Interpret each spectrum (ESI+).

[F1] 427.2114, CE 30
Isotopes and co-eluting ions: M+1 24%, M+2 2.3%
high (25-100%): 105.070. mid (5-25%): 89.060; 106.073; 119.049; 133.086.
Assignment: Precursor ion composition C25H31O6+; no structure assigned. Retention 409 s.
Peaks: m/z 119.049 C8H7O+; m/z 105.070 C8H9+

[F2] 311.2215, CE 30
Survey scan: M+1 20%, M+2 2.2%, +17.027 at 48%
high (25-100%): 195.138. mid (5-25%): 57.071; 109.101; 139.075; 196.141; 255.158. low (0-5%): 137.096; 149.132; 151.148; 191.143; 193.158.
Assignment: C18H31O4+; most likely C18H30O4 as [M+H]+. No structure assigned. Retention 441 s.
Peaks: m/z 195.138 C12H19O2+; m/z 193.158 C13H21O+; m/z 151.148 C11H19+; m/z 139.075 C8H11O2+; m/z 109.101 C8H13+; m/z 57.071 C4H9+

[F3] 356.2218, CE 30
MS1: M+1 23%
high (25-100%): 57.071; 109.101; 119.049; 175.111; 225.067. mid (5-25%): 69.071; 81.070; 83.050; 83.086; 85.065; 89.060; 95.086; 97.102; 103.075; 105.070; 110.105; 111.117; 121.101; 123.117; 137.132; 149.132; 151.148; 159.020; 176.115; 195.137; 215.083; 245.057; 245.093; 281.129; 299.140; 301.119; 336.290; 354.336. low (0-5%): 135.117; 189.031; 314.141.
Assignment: C22H30NO3+; most likely C22H26O3 as [M+NH4]+. No structure assigned. Retention 412 s.
Peaks: m/z 195.137 C12H19O2+; m/z 175.111 C12H15O+; m/z 151.148 C11H19+; m/z 149.132 C11H17+; m/z 137.132 C10H17+; m/z 135.117 C10H15+; m/z 121.101 C9H13+; m/z 119.049 C8H7O+; m/z 111.117 C8H15+; m/z 109.101 C8H13+; m/z 105.070 C8H9+; m/z 103.075 C5H11O2+; m/z 97.102 C7H13+; m/z 95.086 C7H11+; m/z 85.065 C5H9O+; m/z 83.086 C6H11+; m/z 83.050 C5H7O+; m/z 81.070 C6H9+; m/z 69.071 C5H9+; m/z 57.071 C4H9+

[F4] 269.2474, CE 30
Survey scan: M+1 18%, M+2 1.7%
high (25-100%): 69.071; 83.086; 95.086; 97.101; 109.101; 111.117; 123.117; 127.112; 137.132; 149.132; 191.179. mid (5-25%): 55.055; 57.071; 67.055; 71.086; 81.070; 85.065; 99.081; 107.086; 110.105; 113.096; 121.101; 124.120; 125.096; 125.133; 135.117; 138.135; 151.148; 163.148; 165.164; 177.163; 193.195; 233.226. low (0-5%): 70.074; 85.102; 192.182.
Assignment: C17H33O2+; most likely C17H32O2 as [M+H]+. No structure assigned. Retention 408 s.
Chance of each structure for C17H32O2 [M+H]+: CC(O)CC1C(C)(O)CCC2C(C)(C)CCCC21C 16%; something else 84%
Peaks: m/z 193.195 C14H25+ (C3H8O2 lost); m/z 191.179 C14H23+ (C3H10O2 lost); m/z 165.164 C12H21+; m/z 151.148 C11H19+; m/z 137.132 C10H17+; m/z 135.117 C10H15+; m/z 127.112 C8H15O+; m/z 125.133 C9H17+; m/z 125.096 C8H13O+; m/z 121.101 C9H13+; m/z 113.096 C7H13O+; m/z 111.117 C8H15+; m/z 109.101 C8H13+; m/z 107.086 C8H11+; m/z 99.081 C6H11O+; m/z 97.101 C7H13+; m/z 95.086 C7H11+; m/z 85.102 C6H13+; m/z 85.065 C5H9O+; m/z 83.086 C6H11+; m/z 81.070 C6H9+; m/z 71.086 C5H11+; m/z 69.071 C5H9+; m/z 67.055 C5H7+; m/z 57.071 C4H9+; m/z 55.055 C4H7+

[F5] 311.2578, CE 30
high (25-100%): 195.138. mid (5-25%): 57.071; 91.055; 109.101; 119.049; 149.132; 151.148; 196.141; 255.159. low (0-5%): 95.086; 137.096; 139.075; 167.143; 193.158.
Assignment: Composition C19H35O3+; not identified further. Retention 424 s.
Peaks: m/z 195.138 C12H19O2+; m/z 193.158 C13H21O+; m/z 151.148 C11H19+; m/z 149.132 C11H17+; m/z 139.075 C8H11O2+; m/z 119.049 C8H7O+; m/z 109.101 C8H13+; m/z 95.086 C7H11+; m/z 91.055 C7H7+; m/z 57.071 C4H9+

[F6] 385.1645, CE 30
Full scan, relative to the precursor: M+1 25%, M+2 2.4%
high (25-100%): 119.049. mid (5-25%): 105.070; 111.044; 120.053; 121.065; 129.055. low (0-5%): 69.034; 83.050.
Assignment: Composition C22H25O6+; not identified further. Retention 426 s.
Peaks: m/z 129.055 C6H9O3+; m/z 121.065 C8H9O+; m/z 119.049 C8H7O+; m/z 111.044 C6H7O2+; m/z 105.070 C8H9+

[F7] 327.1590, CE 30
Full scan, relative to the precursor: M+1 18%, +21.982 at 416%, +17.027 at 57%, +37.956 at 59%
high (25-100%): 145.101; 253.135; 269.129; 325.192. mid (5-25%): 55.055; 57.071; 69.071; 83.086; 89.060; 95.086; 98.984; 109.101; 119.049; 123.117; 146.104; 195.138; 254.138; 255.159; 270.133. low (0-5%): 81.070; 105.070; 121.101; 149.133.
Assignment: Composition C20H23O4+; not identified further. Retention 413 s.
Peaks: m/z 195.138 C12H19O2+; m/z 149.133 C11H17+; m/z 145.101 C11H13+; m/z 121.101 C9H13+; m/z 119.049 C8H7O+; m/z 109.101 C8H13+; m/z 105.070 C8H9+; m/z 95.086 C7H11+; m/z 83.086 C6H11+; m/z 81.070 C6H9+; m/z 69.071 C5H9+; m/z 57.071 C4H9+; m/z 55.055 C4H7+

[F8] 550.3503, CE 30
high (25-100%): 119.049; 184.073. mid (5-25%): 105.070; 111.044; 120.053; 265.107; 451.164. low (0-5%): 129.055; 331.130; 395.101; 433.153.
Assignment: Composition C27H53NO8P+; not identified further. Likely class: Glycerophospholipids. Retention 426 s.
Peaks: m/z 184.073 C5H15NO4P+; m/z 129.055 C6H9O3+; m/z 119.049 C8H7O+; m/z 111.044 C6H7O2+; m/z 105.070 C8H9+

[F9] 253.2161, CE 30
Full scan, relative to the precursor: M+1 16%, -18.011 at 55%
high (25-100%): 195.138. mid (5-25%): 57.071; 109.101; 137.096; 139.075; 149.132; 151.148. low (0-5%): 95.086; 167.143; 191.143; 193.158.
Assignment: Composition C16H29O2+; not identified further. Retention 441 s.
Peaks: m/z 195.138 C12H19O2+ (C4H10 lost); m/z 193.158 C13H21O+ (C3H8O lost); m/z 191.143 C13H19O+ (C3H10O lost); m/z 167.143 C11H19O+ (C5H10O lost); m/z 151.148 C11H19+; m/z 149.132 C11H17+; m/z 139.075 C8H11O2+; m/z 137.096 C9H13O+; m/z 109.101 C8H13+; m/z 57.071 C4H9+

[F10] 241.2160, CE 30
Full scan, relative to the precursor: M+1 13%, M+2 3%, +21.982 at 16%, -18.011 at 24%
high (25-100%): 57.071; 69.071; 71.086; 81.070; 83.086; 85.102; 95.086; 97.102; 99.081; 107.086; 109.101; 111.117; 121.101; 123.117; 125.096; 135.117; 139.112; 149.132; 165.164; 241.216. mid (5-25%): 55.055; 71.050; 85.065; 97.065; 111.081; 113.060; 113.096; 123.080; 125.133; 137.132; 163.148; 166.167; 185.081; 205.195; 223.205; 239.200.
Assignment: Composition C15H29O2+; not identified further. Retention 417 s.
Peaks: m/z 241.216 C15H29O2+ (precursor); m/z 205.195 C15H25+ (2 H2O lost); m/z 165.164 C12H21+ (C3H8O2 lost); m/z 163.148 C12H19+ (C3H10O2 lost); m/z 139.112 C9H15O+; m/z 137.132 C10H17+; m/z 125.133 C9H17+; m/z 125.096 C8H13O+; m/z 123.080 C8H11O+; m/z 121.101 C9H13+; m/z 113.096 C7H13O+; m/z 113.060 C6H9O2+; m/z 111.117 C8H15+; m/z 111.081 C7H11O+; m/z 109.101 C8H13+; m/z 107.086 C8H11+; m/z 99.081 C6H11O+; m/z 97.102 C7H13+; m/z 97.065 C6H9O+; m/z 95.086 C7H11+; m/z 85.102 C6H13+; m/z 85.065 C5H9O+; m/z 83.086 C6H11+; m/z 81.070 C6H9+; m/z 71.086 C5H11+; m/z 71.050 C4H7O+; m/z 69.071 C5H9+; m/z 57.071 C4H9+; m/z 55.055 C4H7+

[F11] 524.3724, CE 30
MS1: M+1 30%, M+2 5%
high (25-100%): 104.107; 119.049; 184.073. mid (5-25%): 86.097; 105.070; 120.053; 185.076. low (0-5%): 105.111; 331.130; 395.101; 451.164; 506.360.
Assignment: [M+H]+ of LPC 18:0, C26H54NO7P (rule-based lipid annotation). Retention 433 s.
Peaks: m/z 506.360 C26H53NO6P+ (H2O lost); m/z 184.073 C5H15NO4P+; m/z 119.049 C8H7O+; m/z 105.070 C8H9+; m/z 104.107 C5H14NO+; m/z 86.097 C5H12N+

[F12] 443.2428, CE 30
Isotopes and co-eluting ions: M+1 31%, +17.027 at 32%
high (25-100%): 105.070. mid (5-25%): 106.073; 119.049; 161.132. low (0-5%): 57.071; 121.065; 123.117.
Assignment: Tentative composition C26H35O6+. Retention 419 s.
Peaks: m/z 161.132 C12H17+; m/z 119.049 C8H7O+; m/z 105.070 C8H9+

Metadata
Source: Cricetulus griseus
MS platform: Thermo Q Exactive Orbitrap
Extract: acidified chloroform/methanol (1:2)
Material: Golgi membrane from CHO cells
Run details: chromatography: Reversed phase; ACQUITY BEH C8 column (2.1 × 100 mm, 1.7 µm); Golgi membrane sample
Project: Analysis of short chain phosphatidylcholine (PC) on the Golgi membrane
